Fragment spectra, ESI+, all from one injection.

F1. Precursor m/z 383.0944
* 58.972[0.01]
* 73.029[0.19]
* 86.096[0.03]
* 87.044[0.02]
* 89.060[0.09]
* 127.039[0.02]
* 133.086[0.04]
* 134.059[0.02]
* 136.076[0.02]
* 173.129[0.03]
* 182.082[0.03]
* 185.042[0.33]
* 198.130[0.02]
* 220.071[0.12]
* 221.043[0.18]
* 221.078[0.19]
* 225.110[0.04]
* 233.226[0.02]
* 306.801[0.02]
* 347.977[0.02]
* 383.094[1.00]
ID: Ion C15H20NaO10+, likely [M+Na]+ of C15H20O10; structure open. Estimated probability 0.95. RT 0.9 min.
Chance of each structure for C15H20O10 [M+Na]+: 0.04 Benzoic acid + 1O, 2MeO, O-Hex, COc1cc(C(=O)OC2OC(CO)C(O)C(O)C2O)cc(OC)c1O; 0.04 Glucosyringic acid, COc1cc(C(=O)O)cc(OC)c1OC1OC(CO)C(O)C(O)C1O; 0.03 COc1cc(C(=O)OC2OC(CO)C(O)C(O)C2O)cc(O)c1OC; 0.89 other
Peaks: 383.094 C15H20NaO10+ precursor; 221.078 C10H14NaO4+; 221.043 C9H10NaO5+; 220.071 C10H13NaO4+•; 185.042 C6H10NaO5+; 133.086 C6H13O3+; 127.039 C6H7O3+; 89.060 C4H9O2+; 87.044 C4H7O2+; 73.029 C3H5O2+

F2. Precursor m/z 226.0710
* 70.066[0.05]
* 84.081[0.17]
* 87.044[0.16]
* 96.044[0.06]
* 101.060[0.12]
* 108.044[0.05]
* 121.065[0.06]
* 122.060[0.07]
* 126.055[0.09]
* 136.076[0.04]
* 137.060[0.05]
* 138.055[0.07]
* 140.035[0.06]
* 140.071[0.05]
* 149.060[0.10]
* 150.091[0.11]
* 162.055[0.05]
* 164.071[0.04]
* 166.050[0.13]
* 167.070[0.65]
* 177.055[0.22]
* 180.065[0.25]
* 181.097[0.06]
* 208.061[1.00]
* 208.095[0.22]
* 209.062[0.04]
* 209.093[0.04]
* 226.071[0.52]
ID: Ion C10H12NO5+, likely [M+H]+ of C10H11NO5; structure open. Estimated probability 0.93. RT 0.4 min.
Peaks: 226.071 C10H12NO5+ precursor; 208.061 C10H10NO4+; 180.065 C9H10NO3+; 167.070 C9H11O3+; 166.050 C8H8NO3+; 162.055 C9H8NO2+; 149.060 C9H9O2+; 140.071 C7H10NO2+; 140.035 C6H6NO3+; 138.055 C7H8NO2+; 137.060 C8H9O2+; 126.055 C6H8NO2+; 122.060 C7H8NO+; 121.065 C8H9O+; 108.044 C6H6NO+; 101.060 C5H9O2+; 96.044 C5H6NO+; 87.044 C4H7O2+

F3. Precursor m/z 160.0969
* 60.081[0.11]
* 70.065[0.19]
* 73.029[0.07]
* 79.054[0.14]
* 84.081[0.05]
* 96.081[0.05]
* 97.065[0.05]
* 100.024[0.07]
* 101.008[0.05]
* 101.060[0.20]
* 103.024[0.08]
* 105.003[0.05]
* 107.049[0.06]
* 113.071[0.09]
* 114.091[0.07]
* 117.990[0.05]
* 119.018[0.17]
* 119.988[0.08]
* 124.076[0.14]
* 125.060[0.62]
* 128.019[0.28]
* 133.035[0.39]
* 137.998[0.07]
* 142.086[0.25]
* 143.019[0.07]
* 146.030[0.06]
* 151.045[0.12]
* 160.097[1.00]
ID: Composition C7H14NO3+; not identified further. Estimated probability 0.98. RT 0.3 min.
Peaks: 160.097 C7H14NO3+ precursor; 142.086 C7H12NO2+; 125.060 C7H9O2+; 124.076 C7H10NO+; 114.091 C6H12NO+; 107.049 C7H7O+; 101.060 C5H9O2+; 97.065 C6H9O+; 96.081 C6H10N+; 84.081 C5H10N+; 79.054 C6H7+; 73.029 C3H5O2+; 70.065 C4H8N+; 60.081 C3H10N+

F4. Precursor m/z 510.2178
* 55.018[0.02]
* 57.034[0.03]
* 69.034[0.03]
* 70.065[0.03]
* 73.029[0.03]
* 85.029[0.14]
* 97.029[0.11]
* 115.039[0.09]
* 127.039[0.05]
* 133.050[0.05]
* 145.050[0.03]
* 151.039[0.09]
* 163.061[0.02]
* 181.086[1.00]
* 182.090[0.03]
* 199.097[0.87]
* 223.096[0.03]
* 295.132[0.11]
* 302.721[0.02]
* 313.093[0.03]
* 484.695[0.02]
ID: Ion C21H36NO13+, likely [M+NH4]+ of C21H32O13; structure open. Estimated probability 0.94. RT 1.4 min.
Peaks: 199.097 C10H15O4+; 181.086 C10H13O3+; 151.039 C8H7O3+; 133.050 C5H9O4+; 127.039 C6H7O3+; 115.039 C5H7O3+; 97.029 C5H5O2+; 85.029 C4H5O2+

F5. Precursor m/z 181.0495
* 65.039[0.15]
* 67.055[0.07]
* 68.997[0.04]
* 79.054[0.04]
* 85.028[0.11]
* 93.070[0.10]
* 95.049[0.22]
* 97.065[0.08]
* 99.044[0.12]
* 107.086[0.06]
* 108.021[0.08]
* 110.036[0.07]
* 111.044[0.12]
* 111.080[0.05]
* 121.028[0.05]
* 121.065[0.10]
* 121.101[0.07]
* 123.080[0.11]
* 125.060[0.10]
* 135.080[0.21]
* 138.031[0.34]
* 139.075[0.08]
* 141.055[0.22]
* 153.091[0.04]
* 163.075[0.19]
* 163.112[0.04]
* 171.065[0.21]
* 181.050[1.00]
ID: Composition C9H9O4+; not identified further. Estimated probability 1.00. RT 1.6 min.
Chance of each structure: 0.04 Aspirin, CC(=O)Oc1ccccc1C(=O)O as [M+H]+; 0.04 COc1cc(C=O)cc2c1OCO2 as [M+H]+; 0.03 Syringic acid, COc1cc(C(=O)O)cc(OC)c1O as [M+H-H2O]+; 0.89 other
Peaks: 181.050 C9H9O4+ precursor; 138.031 C7H6O3+•; 125.060 C7H9O2+; 121.028 C7H5O2+; 111.044 C6H7O2+; 110.036 C6H6O2+•; 108.021 C6H4O2+•; 99.044 C5H7O2+; 97.065 C6H9O+; 95.049 C6H7O+; 93.070 C7H9+; 85.028 C4H5O2+; 79.054 C6H7+; 68.997 C3HO2+; 67.055 C5H7+; 65.039 C5H5+

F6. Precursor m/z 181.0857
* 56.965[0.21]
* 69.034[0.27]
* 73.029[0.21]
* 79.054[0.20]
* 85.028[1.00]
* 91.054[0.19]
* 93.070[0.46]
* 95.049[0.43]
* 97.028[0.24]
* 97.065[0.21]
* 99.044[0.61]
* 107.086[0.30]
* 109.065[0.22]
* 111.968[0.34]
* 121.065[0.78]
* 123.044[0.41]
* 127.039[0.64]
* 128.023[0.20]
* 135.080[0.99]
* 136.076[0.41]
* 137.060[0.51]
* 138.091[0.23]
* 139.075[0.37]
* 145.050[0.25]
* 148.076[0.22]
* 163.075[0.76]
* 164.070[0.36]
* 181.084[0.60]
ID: Not annotated. RT 0.6 min.

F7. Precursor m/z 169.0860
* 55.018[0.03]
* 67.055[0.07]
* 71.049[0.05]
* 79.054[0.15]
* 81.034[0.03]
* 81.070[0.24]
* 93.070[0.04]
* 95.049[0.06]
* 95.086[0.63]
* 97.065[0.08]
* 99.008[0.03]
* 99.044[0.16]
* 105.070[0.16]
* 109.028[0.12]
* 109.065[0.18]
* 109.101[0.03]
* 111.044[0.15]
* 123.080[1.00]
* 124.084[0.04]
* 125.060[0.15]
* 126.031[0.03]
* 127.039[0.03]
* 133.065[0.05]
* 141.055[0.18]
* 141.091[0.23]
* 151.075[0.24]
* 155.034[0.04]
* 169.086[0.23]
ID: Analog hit: Terrein | CCCC1CC(=O)C(=O)C1=O | [M+H]+ | delta +14.0157 | +CH2. So [M+H]+ of C9H12O3. The scaffold is a hypothesis. RT 1.6 min.
Peaks: 169.086 C9H13O3+ precursor; 151.075 C9H11O2+; 141.091 C8H13O2+; 133.065 C9H9O+; 125.060 C7H9O2+; 123.080 C8H11O+; 111.044 C6H7O2+; 109.065 C7H9O+; 109.028 C6H5O2+; 105.070 C8H9+; 99.044 C5H7O2+; 99.008 C4H3O3+; 97.065 C6H9O+; 95.086 C7H11+; 95.049 C6H7O+; 93.070 C7H9+; 81.070 C6H9+; 81.034 C5H5O+; 79.054 C6H7+; 71.049 C4H7O+; 67.055 C5H7+; 55.018 C3H3O+

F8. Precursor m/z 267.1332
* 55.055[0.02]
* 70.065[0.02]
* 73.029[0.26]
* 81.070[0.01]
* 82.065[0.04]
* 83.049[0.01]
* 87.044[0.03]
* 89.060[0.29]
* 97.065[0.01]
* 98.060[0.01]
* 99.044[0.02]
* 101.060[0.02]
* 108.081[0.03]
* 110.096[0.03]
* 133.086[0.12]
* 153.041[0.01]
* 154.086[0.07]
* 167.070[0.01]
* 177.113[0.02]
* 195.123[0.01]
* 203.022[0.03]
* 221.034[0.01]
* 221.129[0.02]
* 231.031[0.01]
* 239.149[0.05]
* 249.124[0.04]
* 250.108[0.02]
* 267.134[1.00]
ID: Ion C13H19N2O4+, likely [M+H]+ of C13H18N2O4; structure open. Estimated probability 0.87. RT 0.6 min.
Peaks: 267.134 C13H19N2O4+ precursor; 250.108 C13H16NO4+; 249.124 C13H17N2O3+; 221.129 C12H17N2O2+; 167.070 C9H11O3+; 154.086 C8H12NO2+; 133.086 C6H13O3+; 110.096 C7H12N+; 108.081 C7H10N+; 101.060 C5H9O2+; 99.044 C5H7O2+; 98.060 C5H8NO+; 97.065 C6H9O+; 89.060 C4H9O2+; 87.044 C4H7O2+; 83.049 C5H7O+; 82.065 C5H8N+; 73.029 C3H5O2+; 70.065 C4H8N+; 55.055 C4H7+

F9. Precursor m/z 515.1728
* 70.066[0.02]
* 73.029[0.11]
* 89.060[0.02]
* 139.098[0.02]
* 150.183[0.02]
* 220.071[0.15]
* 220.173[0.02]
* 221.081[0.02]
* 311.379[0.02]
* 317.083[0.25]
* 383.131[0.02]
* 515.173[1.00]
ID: Ion C21H32NaO13+, likely [M+Na]+ of C21H32O13; structure open. Class: Organooxygen compounds. Estimated probability 0.95. RT 1.3 min.
Peaks: 515.173 C21H32NaO13+ precursor; 383.131 C16H24NaO9+; 317.083 C11H18NaO9+; 221.081 C12H13O4+; 220.071 C10H13NaO4+•; 89.060 C4H9O2+; 73.029 C3H5O2+

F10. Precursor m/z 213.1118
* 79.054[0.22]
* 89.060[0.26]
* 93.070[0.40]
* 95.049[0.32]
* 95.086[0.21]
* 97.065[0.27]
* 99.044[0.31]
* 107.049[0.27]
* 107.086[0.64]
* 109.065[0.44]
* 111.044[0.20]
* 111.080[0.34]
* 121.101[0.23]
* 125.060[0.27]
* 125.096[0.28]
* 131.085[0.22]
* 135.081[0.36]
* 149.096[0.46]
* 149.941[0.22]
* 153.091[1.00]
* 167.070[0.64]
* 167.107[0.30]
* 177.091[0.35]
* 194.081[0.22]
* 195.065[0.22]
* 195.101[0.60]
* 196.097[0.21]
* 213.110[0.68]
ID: No confident match or formula. RT 1.4 min.

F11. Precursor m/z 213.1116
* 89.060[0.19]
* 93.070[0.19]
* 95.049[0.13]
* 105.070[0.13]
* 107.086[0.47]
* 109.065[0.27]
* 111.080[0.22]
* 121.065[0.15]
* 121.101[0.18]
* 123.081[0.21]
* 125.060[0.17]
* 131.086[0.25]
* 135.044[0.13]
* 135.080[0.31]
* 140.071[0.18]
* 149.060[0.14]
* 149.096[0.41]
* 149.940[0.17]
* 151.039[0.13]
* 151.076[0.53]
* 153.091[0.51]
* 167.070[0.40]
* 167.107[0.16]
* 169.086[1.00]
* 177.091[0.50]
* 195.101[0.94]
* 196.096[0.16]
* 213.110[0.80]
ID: No annotation. RT 1.2 min.

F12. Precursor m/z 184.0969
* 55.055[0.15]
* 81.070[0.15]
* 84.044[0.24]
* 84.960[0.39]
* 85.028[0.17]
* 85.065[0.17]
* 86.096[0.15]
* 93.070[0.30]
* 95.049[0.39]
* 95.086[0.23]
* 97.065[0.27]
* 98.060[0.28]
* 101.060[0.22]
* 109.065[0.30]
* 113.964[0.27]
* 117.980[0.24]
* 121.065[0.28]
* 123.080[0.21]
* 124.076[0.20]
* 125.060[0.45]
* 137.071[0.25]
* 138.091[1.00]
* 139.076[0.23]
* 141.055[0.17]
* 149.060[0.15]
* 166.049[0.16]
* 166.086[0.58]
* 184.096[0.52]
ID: Composition C9H14NO3+; not identified further. Estimated probability 1.00. RT 0.6 min.
Peaks: 184.096 C9H14NO3+ precursor; 166.086 C9H12NO2+; 149.060 C9H9O2+; 141.055 C7H9O3+; 139.076 C8H11O2+; 138.091 C8H12NO+; 125.060 C7H9O2+; 124.076 C7H10NO+; 123.080 C8H11O+; 121.065 C8H9O+; 109.065 C7H9O+; 101.060 C5H9O2+; 98.060 C5H8NO+; 97.065 C6H9O+; 95.086 C7H11+; 95.049 C6H7O+; 93.070 C7H9+; 86.096 C5H12N+; 85.065 C5H9O+; 85.028 C4H5O2+; 84.044 C4H6NO+; 81.070 C6H9+; 55.055 C4H7+

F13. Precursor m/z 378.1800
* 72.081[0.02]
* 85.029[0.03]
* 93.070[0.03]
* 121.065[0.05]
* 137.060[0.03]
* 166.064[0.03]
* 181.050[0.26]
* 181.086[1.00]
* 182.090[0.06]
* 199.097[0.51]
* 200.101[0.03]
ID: No confident match or formula. RT 1.3 min.

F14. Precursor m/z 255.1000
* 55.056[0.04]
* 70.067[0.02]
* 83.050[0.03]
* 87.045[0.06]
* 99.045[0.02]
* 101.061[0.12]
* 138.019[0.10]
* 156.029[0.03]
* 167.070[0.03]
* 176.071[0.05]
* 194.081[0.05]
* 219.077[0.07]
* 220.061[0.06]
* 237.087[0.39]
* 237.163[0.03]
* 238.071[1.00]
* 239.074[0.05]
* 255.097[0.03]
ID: No confident match or formula. RT 1.6 min.

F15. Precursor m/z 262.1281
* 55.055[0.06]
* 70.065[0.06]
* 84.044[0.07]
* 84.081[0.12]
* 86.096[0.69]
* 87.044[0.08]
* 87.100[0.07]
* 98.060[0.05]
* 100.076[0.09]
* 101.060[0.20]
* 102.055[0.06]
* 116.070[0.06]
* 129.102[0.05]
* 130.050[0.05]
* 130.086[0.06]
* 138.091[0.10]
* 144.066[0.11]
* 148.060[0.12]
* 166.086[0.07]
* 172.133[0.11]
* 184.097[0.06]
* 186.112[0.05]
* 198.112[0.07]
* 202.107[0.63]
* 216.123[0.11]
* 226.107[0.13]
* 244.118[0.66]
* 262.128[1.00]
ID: Composition C11H20NO6+; not identified further. Estimated probability 0.99. RT 0.4 min.
Peaks: 262.128 C11H20NO6+ precursor; 244.118 C11H18NO5+; 226.107 C11H16NO4+; 216.123 C10H18NO4+; 202.107 C9H16NO4+; 198.112 C10H16NO3+; 186.112 C9H16NO3+; 184.097 C9H14NO3+; 172.133 C9H18NO2+; 166.086 C9H12NO2+; 148.060 C5H10NO4+; 144.066 C6H10NO3+; 138.091 C8H12NO+; 130.086 C6H12NO2+; 130.050 C5H8NO3+; 116.070 C5H10NO2+; 102.055 C4H8NO2+; 101.060 C5H9O2+; 100.076 C5H10NO+; 98.060 C5H8NO+; 87.044 C4H7O2+; 86.096 C5H12N+; 84.081 C5H10N+; 84.044 C4H6NO+; 70.065 C4H8N+; 55.055 C4H7+

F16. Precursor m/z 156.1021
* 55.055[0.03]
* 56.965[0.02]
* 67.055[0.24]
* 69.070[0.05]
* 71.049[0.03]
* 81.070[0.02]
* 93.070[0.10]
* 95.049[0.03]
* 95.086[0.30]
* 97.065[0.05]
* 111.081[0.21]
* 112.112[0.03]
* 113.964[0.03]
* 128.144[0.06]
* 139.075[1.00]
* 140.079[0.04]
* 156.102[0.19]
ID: Composition C8H14NO2+; not identified further. Estimated probability 1.00. RT 1.7 min.
Peaks: 156.102 C8H14NO2+ precursor; 139.075 C8H11O2+; 111.081 C7H11O+; 97.065 C6H9O+; 95.086 C7H11+; 93.070 C7H9+; 69.070 C5H9+; 67.055 C5H7+

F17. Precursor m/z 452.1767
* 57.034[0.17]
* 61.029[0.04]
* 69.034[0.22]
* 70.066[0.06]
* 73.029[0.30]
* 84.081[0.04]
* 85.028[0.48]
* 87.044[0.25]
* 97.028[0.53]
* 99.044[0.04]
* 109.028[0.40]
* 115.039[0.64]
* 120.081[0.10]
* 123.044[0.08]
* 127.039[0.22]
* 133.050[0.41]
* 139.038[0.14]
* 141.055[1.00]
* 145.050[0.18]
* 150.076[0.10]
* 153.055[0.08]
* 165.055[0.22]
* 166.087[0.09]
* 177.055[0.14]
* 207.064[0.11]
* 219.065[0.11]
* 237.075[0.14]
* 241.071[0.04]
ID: Composition C18H30NO12+; not identified further. Estimated probability 0.99. RT 0.5 min.
Peaks: 237.075 C12H13O5+; 219.065 C12H11O4+; 207.064 C11H11O4+; 177.055 C10H9O3+; 166.087 C9H12NO2+; 165.055 C9H9O3+; 153.055 C8H9O3+; 150.076 C5H12NO4+; 145.050 C6H9O4+; 141.055 C7H9O3+; 139.038 C7H7O3+; 133.050 C5H9O4+; 127.039 C6H7O3+; 123.044 C7H7O2+; 115.039 C5H7O3+; 109.028 C6H5O2+; 97.028 C5H5O2+; 87.044 C4H7O2+; 85.028 C4H5O2+; 73.029 C3H5O2+; 69.034 C4H5O+; 57.034 C3H5O+

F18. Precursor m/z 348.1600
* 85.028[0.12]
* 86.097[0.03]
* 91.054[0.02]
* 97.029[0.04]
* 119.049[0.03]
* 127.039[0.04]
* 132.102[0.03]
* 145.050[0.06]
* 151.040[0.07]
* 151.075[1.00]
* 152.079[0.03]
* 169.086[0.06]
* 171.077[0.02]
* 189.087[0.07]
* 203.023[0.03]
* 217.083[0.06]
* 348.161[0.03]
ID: Unknown. RT 0.9 min.

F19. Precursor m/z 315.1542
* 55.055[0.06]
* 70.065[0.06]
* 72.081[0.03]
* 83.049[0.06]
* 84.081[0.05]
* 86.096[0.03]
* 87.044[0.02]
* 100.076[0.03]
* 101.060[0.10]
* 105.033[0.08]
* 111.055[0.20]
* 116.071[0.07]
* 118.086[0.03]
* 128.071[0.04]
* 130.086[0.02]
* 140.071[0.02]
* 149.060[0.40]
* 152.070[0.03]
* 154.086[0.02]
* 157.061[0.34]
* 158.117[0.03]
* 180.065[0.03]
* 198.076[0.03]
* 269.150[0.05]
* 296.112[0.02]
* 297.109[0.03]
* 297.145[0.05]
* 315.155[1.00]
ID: Ion C14H23N2O6+, likely [M+H]+ of C14H22N2O6; structure open. Estimated probability 0.74. RT 0.4 min.
Peaks: 315.155 C14H23N2O6+ precursor; 297.145 C14H21N2O5+; 269.150 C13H21N2O4+; 198.076 C9H12NO4+; 180.065 C9H10NO3+; 158.117 C8H16NO2+; 157.061 C6H9N2O3+; 154.086 C8H12NO2+; 152.070 C8H10NO2+; 149.060 C9H9O2+; 140.071 C7H10NO2+; 130.086 C6H12NO2+; 128.071 C6H10NO2+; 118.086 C5H12NO2+; 116.071 C5H10NO2+; 111.055 C5H7N2O+; 105.033 C7H5O+; 101.060 C5H9O2+; 100.076 C5H10NO+; 87.044 C4H7O2+; 86.096 C5H12N+; 84.081 C5H10N+; 83.049 C5H7O+; 72.081 C4H10N+; 70.065 C4H8N+; 55.055 C4H7+

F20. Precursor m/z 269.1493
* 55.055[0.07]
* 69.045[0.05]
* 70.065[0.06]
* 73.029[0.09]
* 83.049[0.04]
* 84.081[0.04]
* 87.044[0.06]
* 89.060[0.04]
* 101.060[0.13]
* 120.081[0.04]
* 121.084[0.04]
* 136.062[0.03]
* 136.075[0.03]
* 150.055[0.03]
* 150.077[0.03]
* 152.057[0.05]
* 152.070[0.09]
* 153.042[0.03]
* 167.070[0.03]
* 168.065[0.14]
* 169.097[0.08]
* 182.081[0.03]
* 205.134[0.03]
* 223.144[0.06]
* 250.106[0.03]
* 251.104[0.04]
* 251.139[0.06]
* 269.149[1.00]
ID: Ion C13H21N2O4+, likely [M+H]+ of C13H20N2O4; structure open. Estimated probability 0.83. RT 0.5 min.
Peaks: 269.149 C13H21N2O4+ precursor; 251.139 C13H19N2O3+; 223.144 C12H19N2O2+; 205.134 C12H17N2O+; 182.081 C9H12NO3+; 169.097 C8H13N2O2+; 168.065 C8H10NO3+; 167.070 C9H11O3+; 153.042 C7H7NO3+•; 152.070 C8H10NO2+; 150.055 C8H8NO2+; 136.075 C8H10NO+; 120.081 C8H10N+; 101.060 C5H9O2+; 89.060 C4H9O2+; 87.044 C4H7O2+; 84.081 C5H10N+; 83.049 C5H7O+; 73.029 C3H5O2+; 70.065 C4H8N+; 69.045 C3H5N2+; 55.055 C4H7+

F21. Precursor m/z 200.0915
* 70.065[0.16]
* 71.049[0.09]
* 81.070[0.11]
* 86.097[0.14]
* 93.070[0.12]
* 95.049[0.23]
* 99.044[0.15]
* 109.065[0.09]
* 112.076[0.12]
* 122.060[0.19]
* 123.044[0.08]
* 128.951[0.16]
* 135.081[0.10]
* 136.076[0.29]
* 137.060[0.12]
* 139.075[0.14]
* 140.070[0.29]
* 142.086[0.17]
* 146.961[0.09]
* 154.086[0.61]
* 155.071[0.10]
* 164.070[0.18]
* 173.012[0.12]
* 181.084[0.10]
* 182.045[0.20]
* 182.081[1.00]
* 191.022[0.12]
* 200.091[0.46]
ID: Composition C9H14NO4+; not identified further. Estimated probability 0.99. RT 0.5 min.
Peaks: 200.091 C9H14NO4+ precursor; 182.081 C9H12NO3+; 164.070 C9H10NO2+; 155.071 C8H11O3+; 154.086 C8H12NO2+; 142.086 C7H12NO2+; 140.070 C7H10NO2+; 139.075 C8H11O2+; 137.060 C8H9O2+; 136.076 C8H10NO+; 123.044 C7H7O2+; 122.060 C7H8NO+; 112.076 C6H10NO+; 109.065 C7H9O+; 99.044 C5H7O2+; 95.049 C6H7O+; 93.070 C7H9+; 86.097 C5H12N+; 81.070 C6H9+; 71.049 C4H7O+; 70.065 C4H8N+

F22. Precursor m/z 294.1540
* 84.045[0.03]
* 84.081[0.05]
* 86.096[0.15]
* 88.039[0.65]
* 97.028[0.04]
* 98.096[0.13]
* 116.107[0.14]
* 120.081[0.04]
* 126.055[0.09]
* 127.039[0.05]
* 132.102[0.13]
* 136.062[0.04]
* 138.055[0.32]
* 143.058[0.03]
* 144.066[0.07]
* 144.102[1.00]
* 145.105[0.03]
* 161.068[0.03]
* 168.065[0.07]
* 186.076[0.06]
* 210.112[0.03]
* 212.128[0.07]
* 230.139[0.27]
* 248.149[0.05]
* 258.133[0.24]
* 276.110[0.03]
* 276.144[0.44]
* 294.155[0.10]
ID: Ion C12H24NO7+, likely [M+H]+ of C12H23NO7; structure open. Class: Carboxylic acids and derivatives. Estimated probability 0.98. RT 0.4 min.
Peaks: 294.155 C12H24NO7+ precursor; 276.144 C12H22NO6+; 258.133 C12H20NO5+; 248.149 C11H22NO5+; 230.139 C11H20NO4+; 212.128 C11H18NO3+; 144.102 C7H14NO2+; 144.066 C6H10NO3+; 138.055 C7H8NO2+; 132.102 C6H14NO2+; 127.039 C6H7O3+; 126.055 C6H8NO2+; 116.107 C6H14NO+; 98.096 C6H12N+; 88.039 C3H6NO2+; 86.096 C5H12N+; 84.081 C5H10N+

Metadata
Source given for the study: environmental samples
Mass spectrometer: Q Exactive
Preparation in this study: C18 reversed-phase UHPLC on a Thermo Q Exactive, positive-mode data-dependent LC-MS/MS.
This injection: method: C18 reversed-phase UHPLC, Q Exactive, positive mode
Title: EMP 500 Metabolomics
